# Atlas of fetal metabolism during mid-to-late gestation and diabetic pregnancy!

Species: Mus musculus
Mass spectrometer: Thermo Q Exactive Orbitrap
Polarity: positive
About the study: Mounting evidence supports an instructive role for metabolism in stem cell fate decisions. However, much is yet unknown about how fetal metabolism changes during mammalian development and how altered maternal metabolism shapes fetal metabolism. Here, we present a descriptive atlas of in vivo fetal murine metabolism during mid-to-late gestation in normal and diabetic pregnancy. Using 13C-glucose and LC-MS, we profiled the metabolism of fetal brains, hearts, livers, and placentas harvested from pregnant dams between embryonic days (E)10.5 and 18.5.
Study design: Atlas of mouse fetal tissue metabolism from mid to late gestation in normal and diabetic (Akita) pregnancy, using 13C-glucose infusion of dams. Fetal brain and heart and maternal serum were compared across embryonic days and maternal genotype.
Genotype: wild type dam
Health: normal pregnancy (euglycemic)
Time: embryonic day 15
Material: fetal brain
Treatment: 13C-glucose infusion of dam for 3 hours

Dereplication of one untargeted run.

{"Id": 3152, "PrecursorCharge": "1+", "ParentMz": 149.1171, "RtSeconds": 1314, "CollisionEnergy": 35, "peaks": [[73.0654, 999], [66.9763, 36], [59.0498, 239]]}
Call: Composition C7H17O3+; not identified further. Likely class: Organooxygen compounds. Estimated probability 0.99.
Peaks: m/z 59.0498 C3H7O+; m/z 73.0654 C4H9O+

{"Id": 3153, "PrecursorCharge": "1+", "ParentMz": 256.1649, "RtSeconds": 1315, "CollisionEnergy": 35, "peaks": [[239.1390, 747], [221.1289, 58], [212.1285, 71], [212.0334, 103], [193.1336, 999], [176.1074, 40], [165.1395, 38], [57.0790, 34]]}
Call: Likely formula C12H18N2O3 ([M+NH4]+, ion C12H22N3O3+). Estimated probability 0.94.
Peaks: m/z 193.1336 C11H17N2O+; m/z 212.1285 C11H18NO3+; m/z 221.1289 C12H17N2O2+; m/z 239.1390 C12H19N2O3+

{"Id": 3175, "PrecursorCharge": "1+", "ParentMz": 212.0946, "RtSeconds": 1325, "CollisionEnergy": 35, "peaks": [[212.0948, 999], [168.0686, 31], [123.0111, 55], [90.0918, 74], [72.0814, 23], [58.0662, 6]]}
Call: Composition C7H18NO4S+; not identified further. Estimated probability 1.00.
Peaks: m/z 72.0814 C4H10N+; m/z 90.0918 C4H12NO+; m/z 123.0111 C3H7O3S+; m/z 168.0686 C5H14NO3S+; m/z 212.0948 C7H18NO4S+ (precursor)

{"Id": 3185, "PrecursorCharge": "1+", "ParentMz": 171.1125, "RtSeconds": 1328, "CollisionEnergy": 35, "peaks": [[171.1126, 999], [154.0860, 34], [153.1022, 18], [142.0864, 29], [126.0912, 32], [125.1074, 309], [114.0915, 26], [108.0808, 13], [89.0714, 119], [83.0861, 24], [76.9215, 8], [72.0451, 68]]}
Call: Composition C8H15N2O2+; not identified further. Estimated probability 0.99.
Ranked candidates for C8H14N2O2 [M+H]+: 1,5-diazecane-2,6-dione, O=C1CCCCNC(=O)CCN1: 0.10; not listed: 0.90
Peaks: m/z 72.0451 C3H6NO+; m/z 83.0861 C6H11+; m/z 89.0714 C3H9N2O+; m/z 108.0808 C7H10N+; m/z 114.0915 C6H12NO+; m/z 125.1074 C7H13N2+; m/z 126.0912 C7H12NO+; m/z 142.0864 C7H12NO2+; m/z 153.1022 C8H13N2O+; m/z 154.0860 C8H12NO2+; m/z 171.1126 C8H15N2O2+ (precursor)

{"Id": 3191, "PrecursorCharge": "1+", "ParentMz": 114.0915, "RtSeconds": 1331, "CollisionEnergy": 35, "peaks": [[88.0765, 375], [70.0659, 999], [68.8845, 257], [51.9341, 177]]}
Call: Composition C6H12NO+; not identified further. Estimated probability 0.92.
Ranked candidates for C6H11NO [M+H]+: 2,4,5-trimethyl-2,5-dihydro-1,3-oxazole, CC1=NC(C)OC1C: 0.14; not listed: 0.86
Peaks: m/z 70.0659 C4H8N+; m/z 88.0765 C4H10NO+

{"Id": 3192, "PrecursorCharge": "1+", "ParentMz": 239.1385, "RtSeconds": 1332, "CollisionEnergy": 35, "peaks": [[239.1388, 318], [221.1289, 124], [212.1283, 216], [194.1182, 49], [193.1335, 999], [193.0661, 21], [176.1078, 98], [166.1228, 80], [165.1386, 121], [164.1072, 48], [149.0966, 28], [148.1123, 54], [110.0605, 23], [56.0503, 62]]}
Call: Composition C12H19N2O3+; not identified further. Likely class: Carboxylic acids and derivatives. Estimated probability 0.98.
Ranked candidates for C12H18N2O3 [M+H]+: O=C(O)C1C2CNCC(C2)C2CCCC(=O)N21: 0.04; 2-amino-6-(2-formyl-5-methylpyrrol-1-yl)hexanoic acid, Cc1ccc(C=O)n1CCCCC(N)C(=O)O (in silico): 0.04; O=C(O)C1CC2(CN1)CC1(CCCC1)NC2=O: 0.03; not listed: 0.89
Peaks: m/z 56.0503 C3H6N+; m/z 148.1123 C10H14N+; m/z 164.1072 C10H14NO+; m/z 165.1386 C10H17N2+; m/z 166.1228 C10H16NO+; m/z 176.1078 C11H14NO+; m/z 193.1335 C11H17N2O+; m/z 194.1182 C11H16NO2+; m/z 212.1283 C11H18NO3+; m/z 221.1289 C12H17N2O2+; m/z 239.1388 C12H19N2O3+ (precursor)

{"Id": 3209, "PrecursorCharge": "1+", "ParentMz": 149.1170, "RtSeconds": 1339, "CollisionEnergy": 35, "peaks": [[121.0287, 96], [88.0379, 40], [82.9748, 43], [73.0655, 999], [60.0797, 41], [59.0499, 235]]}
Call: Likely formula C7H16O3 ([M+H]+, ion C7H17O3+). Likely class: Organooxygen compounds. Estimated probability 0.98.
Ranked candidates for C7H16O3 [M+H]+: 1-(1-methoxypropan-2-yloxy)propan-2-ol, COCC(C)OCC(C)O: 0.21; 2-(2-methoxypropoxy)propan-1-ol, COC(C)COC(C)CO: 0.03; not listed: 0.76
Peaks: m/z 59.0499 C3H7O+; m/z 73.0655 C4H9O+

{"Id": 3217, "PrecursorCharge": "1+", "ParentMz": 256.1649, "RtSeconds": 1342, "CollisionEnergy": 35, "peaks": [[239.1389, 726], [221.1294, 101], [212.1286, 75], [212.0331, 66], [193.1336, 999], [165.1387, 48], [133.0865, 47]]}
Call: Likely formula C12H18N2O3 ([M+NH4]+, ion C12H22N3O3+). Estimated probability 0.94.
Peaks: m/z 165.1387 C10H17N2+; m/z 193.1336 C11H17N2O+; m/z 212.1286 C11H18NO3+; m/z 221.1294 C12H17N2O2+; m/z 239.1389 C12H19N2O3+
